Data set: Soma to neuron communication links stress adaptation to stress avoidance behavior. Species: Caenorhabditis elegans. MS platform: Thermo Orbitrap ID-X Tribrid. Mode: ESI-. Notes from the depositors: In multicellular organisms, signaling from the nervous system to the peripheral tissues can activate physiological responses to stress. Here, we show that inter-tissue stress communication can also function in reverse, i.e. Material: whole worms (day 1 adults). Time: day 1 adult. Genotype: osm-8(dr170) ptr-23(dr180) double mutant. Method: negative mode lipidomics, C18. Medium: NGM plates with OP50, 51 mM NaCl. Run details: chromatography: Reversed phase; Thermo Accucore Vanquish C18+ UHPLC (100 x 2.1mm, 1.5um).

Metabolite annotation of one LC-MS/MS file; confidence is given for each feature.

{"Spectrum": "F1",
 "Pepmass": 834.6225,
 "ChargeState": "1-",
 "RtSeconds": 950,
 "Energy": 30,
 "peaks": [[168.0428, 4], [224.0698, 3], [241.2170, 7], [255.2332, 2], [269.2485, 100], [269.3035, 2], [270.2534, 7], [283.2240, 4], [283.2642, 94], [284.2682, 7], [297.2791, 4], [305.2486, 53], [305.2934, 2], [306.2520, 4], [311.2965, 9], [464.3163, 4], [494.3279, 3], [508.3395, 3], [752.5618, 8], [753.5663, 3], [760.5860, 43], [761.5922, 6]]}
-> phosphatidylcholine; PC 17:0_18:0; C43H86NO8P; [M+CH3COO]-.
Assigned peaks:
  760.5860 C42H83NO8P- (C3H6O2 lost)
  752.5618 C43H79NO7P- (C2H10O3 lost)
  311.2965 C20H39O2-
  305.2486 C20H33O2-
  297.2791 C19H37O2-
  283.2642 C18H35O2-
  269.2485 C17H33O2-
  241.2170 C15H29O2-

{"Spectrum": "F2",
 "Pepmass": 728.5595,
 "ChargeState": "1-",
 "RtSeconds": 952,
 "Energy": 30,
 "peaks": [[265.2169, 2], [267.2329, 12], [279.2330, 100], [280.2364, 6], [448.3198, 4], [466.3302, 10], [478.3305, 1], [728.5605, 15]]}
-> Composition C41H79NO7P-; not identified further. Likely class: Glycerophospholipids. Estimated probability 1.00.
Assigned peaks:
  728.5605 C41H79NO7P- (precursor)
  466.3302 C23H49NO6P-
  448.3198 C23H47NO5P-
  279.2330 C18H31O2-
  267.2329 C17H31O2-

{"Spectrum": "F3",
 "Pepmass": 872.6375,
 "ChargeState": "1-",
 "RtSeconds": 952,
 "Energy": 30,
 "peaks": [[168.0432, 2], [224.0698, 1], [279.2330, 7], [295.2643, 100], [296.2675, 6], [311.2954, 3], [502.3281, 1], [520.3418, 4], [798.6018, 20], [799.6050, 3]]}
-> Lipid: PC 19:1_19:1 (C46H88NO8P, [M+CH3COO]-).
Assigned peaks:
  798.6018 C45H85NO8P- (C3H6O2 lost)
  295.2643 C19H35O2-
  279.2330 C18H31O2-

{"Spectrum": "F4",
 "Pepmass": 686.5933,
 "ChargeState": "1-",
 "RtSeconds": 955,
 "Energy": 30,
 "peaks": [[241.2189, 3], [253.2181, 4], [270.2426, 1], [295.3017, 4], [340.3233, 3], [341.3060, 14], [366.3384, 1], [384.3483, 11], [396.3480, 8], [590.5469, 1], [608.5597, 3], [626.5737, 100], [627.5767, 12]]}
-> Composition C40H80NO7-; not identified further. Likely class: Sphingolipids. Estimated probability 1.00.
Assigned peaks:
  626.5737 C38H76NO5- (C2H4O2 lost)
  396.3480 C24H46NO3-
  384.3483 C23H46NO3-
  341.3060 C21H41O3-

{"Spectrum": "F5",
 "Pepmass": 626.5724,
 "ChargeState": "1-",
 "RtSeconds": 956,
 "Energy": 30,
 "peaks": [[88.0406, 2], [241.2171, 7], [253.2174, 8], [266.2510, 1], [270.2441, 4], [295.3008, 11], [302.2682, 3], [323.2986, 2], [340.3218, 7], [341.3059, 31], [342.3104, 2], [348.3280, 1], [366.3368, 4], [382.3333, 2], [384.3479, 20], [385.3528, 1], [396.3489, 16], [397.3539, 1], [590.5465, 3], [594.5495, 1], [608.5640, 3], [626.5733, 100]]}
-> Composition C38H76NO5-; not identified further. Likely class: Sphingolipids. Estimated probability 1.00.
Assigned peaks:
  626.5733 C38H76NO5- (precursor)
  608.5640 C38H74NO4- (H2O lost)
  396.3489 C24H46NO3-
  384.3479 C23H46NO3-
  382.3333 C23H44NO3-
  366.3368 C23H44NO2-
  341.3059 C21H41O3-
  340.3218 C21H42NO2-
  295.3008 C20H39O-
  270.2441 C16H32NO2-
  253.2174 C16H29O2-
  241.2171 C15H29O2-
  88.0406 C3H6NO2-

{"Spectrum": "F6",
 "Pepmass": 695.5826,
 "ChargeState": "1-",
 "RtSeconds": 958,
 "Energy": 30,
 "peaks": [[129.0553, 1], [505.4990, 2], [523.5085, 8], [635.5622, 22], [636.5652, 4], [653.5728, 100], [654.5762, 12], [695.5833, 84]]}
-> Composition C42H79O7-; not identified further. Estimated probability 0.99.
Assigned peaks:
  695.5833 C42H79O7- (precursor)
  653.5728 C40H77O6- (C2H2O lost)
  635.5622 C40H75O5- (C2H4O2 lost)
  523.5085 C34H67O3-

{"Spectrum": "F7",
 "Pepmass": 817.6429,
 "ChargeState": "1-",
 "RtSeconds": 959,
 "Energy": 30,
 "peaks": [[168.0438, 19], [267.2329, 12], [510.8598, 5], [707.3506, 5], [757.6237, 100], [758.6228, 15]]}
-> [M+HCOO]- of SM 39:1;O2, C44H89N2O6P (rule-based lipid annotation).
Assigned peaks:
  757.6237 C43H86N2O6P- (C2H4O2 lost)
  267.2329 C17H31O2-
  168.0438 C4H11NO4P-

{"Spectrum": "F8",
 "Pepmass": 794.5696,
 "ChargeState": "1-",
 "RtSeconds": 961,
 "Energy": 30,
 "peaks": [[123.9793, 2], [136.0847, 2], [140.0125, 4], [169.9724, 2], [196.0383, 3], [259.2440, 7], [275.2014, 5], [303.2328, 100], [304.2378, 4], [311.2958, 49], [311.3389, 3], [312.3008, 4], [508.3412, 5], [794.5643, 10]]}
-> Level 3: PE 20:0_20:4 | C45H82NO8P | [M-H]-.
Assigned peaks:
  794.5643 C45H81NO8P- (precursor)
  508.3412 C25H51NO7P-
  311.2958 C20H39O2-
  303.2328 C20H31O2-
  275.2014 C18H27O2-
  259.2440 C19H31-
  140.0125 C2H7NO4P-

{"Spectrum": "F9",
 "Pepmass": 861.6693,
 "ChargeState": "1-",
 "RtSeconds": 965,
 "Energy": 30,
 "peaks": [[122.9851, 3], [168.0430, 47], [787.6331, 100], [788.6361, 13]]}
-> Lipid SM 40:1;O3 (C45H91N2O7P, [M+CH3COO]-); chains and positions are not fixed. Estimated probability 0.96.
Assigned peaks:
  787.6331 C44H88N2O7P- (C3H6O2 lost)
  168.0430 C4H11NO4P-

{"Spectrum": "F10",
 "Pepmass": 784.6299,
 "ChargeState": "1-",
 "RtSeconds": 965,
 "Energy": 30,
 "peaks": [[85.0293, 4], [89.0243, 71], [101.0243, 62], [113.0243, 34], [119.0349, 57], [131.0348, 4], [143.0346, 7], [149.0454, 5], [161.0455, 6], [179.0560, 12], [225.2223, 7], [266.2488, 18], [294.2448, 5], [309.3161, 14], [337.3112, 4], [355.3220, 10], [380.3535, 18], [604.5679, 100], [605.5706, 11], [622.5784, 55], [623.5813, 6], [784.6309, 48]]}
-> Lipid HexCer 39:1;O3 (C45H87NO9, [M-H]-); chains and positions are not fixed. Estimated probability 0.92.
Assigned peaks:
  784.6309 C45H86NO9- (precursor)
  622.5784 C39H76NO4-
  604.5679 C39H74NO3-
  380.3535 C24H46NO2-
  355.3220 C22H43O3-
  309.3161 C21H41O-
  266.2488 C17H32NO-
  225.2223 C15H29O-
  179.0560 C6H11O6-
  161.0455 C6H9O5-
  149.0454 C5H9O5-
  143.0346 C6H7O4-
  131.0348 C5H7O4-
  119.0349 C4H7O4-
  113.0243 C5H5O3-
  101.0243 C4H5O3-
  89.0243 C3H5O3-

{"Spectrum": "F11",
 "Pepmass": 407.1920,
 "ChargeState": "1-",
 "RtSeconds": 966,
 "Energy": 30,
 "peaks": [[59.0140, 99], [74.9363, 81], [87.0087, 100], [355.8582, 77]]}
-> Composition C18H31O10-; not identified further. Estimated probability 0.90.
Assigned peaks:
  87.0087 C3H3O3-
  59.0140 C2H3O2-

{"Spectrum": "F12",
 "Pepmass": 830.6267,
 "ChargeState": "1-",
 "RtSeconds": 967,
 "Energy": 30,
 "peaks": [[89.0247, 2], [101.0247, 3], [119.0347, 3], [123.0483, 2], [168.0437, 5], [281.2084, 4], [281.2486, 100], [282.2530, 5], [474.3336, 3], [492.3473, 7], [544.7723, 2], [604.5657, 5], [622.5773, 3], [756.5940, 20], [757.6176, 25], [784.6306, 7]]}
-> Composition C46H89NO9P-; not identified further. Likely class: Glycerophospholipids. Estimated probability 1.00.
Assigned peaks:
  604.5657 C39H74NO3-
  492.3473 C25H51NO6P-
  281.2486 C18H33O2-
  168.0437 C4H11NO4P-

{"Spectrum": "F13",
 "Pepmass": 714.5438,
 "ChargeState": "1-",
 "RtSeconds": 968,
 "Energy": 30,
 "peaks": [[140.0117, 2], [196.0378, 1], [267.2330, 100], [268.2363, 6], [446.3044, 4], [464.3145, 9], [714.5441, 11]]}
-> Likely formula C40H78NO7P ([M-H]-, ion C40H77NO7P-). Likely class: Glycerophospholipids. Estimated probability 0.99.
Assigned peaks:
  714.5441 C40H77NO7P- (precursor)
  464.3145 C23H47NO6P-
  446.3044 C23H45NO5P-
  267.2330 C17H31O2-

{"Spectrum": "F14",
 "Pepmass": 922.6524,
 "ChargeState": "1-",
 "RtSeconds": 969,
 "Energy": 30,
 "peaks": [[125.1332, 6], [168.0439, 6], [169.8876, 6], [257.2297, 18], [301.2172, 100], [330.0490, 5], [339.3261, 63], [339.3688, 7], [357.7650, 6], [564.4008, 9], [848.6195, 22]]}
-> Lipid: PC 20:5_22:0 (C50H90NO8P, [M+CH3COO]-).
Assigned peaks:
  848.6195 C49H87NO8P- (C3H6O2 lost)
  339.3261 C22H43O2-
  301.2172 C20H29O2-
  168.0439 C4H11NO4P-
  125.1332 C9H17-

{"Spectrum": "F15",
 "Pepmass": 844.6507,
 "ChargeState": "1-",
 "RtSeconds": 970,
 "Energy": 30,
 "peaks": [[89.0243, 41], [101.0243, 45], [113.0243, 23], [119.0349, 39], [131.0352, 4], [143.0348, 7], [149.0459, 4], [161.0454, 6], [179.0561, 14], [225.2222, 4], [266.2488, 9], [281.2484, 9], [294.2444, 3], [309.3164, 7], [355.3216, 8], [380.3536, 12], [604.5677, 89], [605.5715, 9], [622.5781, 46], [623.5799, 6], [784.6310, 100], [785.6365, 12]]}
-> Likely formula C45H87NO9 ([M+CH3COO]-, ion C47H90NO11-). Estimated probability 0.99.
Assigned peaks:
  784.6310 C45H86NO9- (C2H4O2 lost)
  622.5781 C39H76NO4-
  604.5677 C39H74NO3-
  380.3536 C24H46NO2-
  355.3216 C22H43O3-
  309.3164 C21H41O-
  281.2484 C18H33O2-
  266.2488 C17H32NO-
  179.0561 C6H11O6-
  161.0454 C6H9O5-
  143.0348 C6H7O4-
  131.0352 C5H7O4-
  119.0349 C4H7O4-
  113.0243 C5H5O3-
  101.0243 C4H5O3-
  89.0243 C3H5O3-

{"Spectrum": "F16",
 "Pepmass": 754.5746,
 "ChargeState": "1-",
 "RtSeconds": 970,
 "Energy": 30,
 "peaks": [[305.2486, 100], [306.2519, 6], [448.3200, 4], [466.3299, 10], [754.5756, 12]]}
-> Likely formula C43H82NO7P ([M-H]-, ion C43H81NO7P-). Likely class: Glycerophospholipids. Estimated probability 0.99.
Assigned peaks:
  754.5756 C43H81NO7P- (precursor)
  466.3299 C23H49NO6P-
  448.3200 C23H47NO5P-
  305.2486 C20H33O2-

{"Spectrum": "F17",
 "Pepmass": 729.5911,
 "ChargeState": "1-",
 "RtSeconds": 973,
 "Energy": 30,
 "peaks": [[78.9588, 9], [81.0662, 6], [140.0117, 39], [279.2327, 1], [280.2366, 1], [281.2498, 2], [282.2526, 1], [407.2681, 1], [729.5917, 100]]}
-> Lipid PE-Cer 39:1;O2 (C41H83N2O6P, [M-H]-); chains and positions are not fixed. Estimated probability 0.96.
Assigned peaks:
  729.5917 C41H82N2O6P- (precursor)
  140.0117 C2H7NO4P-
  78.9588 O3P-

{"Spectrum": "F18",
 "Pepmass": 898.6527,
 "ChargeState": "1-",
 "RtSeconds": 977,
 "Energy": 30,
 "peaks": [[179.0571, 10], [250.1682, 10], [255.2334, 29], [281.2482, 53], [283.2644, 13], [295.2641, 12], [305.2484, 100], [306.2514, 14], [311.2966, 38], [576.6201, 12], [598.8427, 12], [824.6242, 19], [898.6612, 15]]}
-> Composition C50H93NO10P-; not identified further. Likely class: Glycerophospholipids. Estimated probability 0.96.
Assigned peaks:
  898.6612 C50H93NO10P- (precursor)
  305.2484 C20H33O2-
  295.2641 C19H35O2-
  283.2644 C18H35O2-
  281.2482 C18H33O2-
  255.2334 C16H31O2-

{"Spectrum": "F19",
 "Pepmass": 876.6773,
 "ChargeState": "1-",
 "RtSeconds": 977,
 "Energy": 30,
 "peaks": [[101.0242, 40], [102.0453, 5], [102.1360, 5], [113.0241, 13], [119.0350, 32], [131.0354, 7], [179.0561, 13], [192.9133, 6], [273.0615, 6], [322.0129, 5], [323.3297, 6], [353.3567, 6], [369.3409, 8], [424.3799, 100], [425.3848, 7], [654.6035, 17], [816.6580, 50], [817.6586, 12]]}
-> Likely formula C46H91NO10 ([M+CH3COO]-, ion C48H94NO12-). Estimated probability 0.96.
Assigned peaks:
  816.6580 C46H90NO10- (C2H4O2 lost)
  654.6035 C40H80NO5-
  424.3799 C26H50NO3-
  273.0615 C11H13O8-
  179.0561 C6H11O6-
  131.0354 C5H7O4-
  119.0350 C4H7O4-
  113.0241 C5H5O3-
  101.0242 C4H5O3-

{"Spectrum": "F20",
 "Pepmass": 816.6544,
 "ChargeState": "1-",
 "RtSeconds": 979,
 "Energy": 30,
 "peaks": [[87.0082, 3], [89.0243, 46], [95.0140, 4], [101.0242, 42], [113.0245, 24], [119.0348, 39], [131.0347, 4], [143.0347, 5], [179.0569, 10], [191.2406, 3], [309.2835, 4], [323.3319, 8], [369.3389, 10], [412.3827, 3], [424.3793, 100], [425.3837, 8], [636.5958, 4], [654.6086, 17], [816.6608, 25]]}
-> Lipid HexCer 40:0;O4 (C46H91NO10, [M-H]-); chains and positions are not fixed. Estimated probability 0.97.
Assigned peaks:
  816.6608 C46H90NO10- (precursor)
  424.3793 C26H50NO3-
  323.3319 C22H43O-
  179.0569 C6H11O6-
  143.0347 C6H7O4-
  131.0347 C5H7O4-
  119.0348 C4H7O4-
  113.0245 C5H5O3-
  101.0242 C4H5O3-
  89.0243 C3H5O3-

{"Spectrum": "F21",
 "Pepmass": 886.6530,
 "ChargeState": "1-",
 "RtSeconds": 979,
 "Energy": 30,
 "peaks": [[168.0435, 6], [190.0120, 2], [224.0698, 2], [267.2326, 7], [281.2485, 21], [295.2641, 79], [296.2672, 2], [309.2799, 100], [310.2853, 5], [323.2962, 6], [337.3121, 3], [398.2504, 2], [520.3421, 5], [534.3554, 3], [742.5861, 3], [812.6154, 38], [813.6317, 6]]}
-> phosphatidylcholine; PC 19:1_20:1; C47H90NO8P; [M+CH3COO]-.
Assigned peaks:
  812.6154 C46H87NO8P- (C3H6O2 lost)
  520.3421 C26H51NO7P-
  323.2962 C21H39O2-
  309.2799 C20H37O2-
  295.2641 C19H35O2-
  281.2485 C18H33O2-
  267.2326 C17H31O2-
  168.0435 C4H11NO4P-

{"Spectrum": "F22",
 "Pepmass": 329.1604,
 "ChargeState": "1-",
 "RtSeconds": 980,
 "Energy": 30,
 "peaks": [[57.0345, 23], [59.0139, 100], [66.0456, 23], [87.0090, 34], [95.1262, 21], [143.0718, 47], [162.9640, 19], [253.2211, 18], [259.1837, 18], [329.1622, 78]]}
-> Composition C16H25O7-; not identified further. Estimated probability 0.93.
Assigned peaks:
  329.1622 C16H25O7- (precursor)
  143.0718 C7H11O3-
  87.0090 C3H3O3-
  59.0139 C2H3O2-
  57.0345 C3H5O-

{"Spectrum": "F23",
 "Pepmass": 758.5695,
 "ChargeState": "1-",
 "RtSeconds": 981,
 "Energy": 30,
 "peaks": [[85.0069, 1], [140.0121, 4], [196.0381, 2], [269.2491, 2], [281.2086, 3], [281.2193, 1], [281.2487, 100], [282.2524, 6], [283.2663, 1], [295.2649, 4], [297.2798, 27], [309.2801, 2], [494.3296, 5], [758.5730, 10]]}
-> Fragments are those of a phosphatidylethanolamine. Mass fits PE 18:1_19:0, C42H82NO8P, as [M-H]-.
Assigned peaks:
  758.5730 C42H81NO8P- (precursor)
  297.2798 C19H37O2-
  295.2649 C19H35O2-
  281.2487 C18H33O2-
  140.0121 C2H7NO4P-

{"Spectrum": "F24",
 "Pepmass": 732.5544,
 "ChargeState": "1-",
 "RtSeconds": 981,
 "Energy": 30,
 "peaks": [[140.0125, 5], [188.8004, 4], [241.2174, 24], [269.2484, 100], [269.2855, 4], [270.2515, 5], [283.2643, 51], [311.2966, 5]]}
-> phosphatidylethanolamine; PE 17:0_18:0; C40H80NO8P; [M-H]-. The spectrum gives chain length, not branching or attachment site.
Assigned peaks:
  283.2643 C18H35O2-
  269.2484 C17H33O2-
  241.2174 C15H29O2-
  140.0125 C2H7NO4P-

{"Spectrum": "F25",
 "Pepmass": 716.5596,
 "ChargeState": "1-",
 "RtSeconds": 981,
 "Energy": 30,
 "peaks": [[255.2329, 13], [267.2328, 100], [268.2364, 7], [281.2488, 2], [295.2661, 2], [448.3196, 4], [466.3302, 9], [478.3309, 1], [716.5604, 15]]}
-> Composition C40H79NO7P-; not identified further. Likely class: Glycerophospholipids. Estimated probability 1.00.
Assigned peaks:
  716.5604 C40H79NO7P- (precursor)
  466.3302 C23H49NO6P-
  448.3196 C23H47NO5P-
  267.2328 C17H31O2-
  255.2329 C16H31O2-
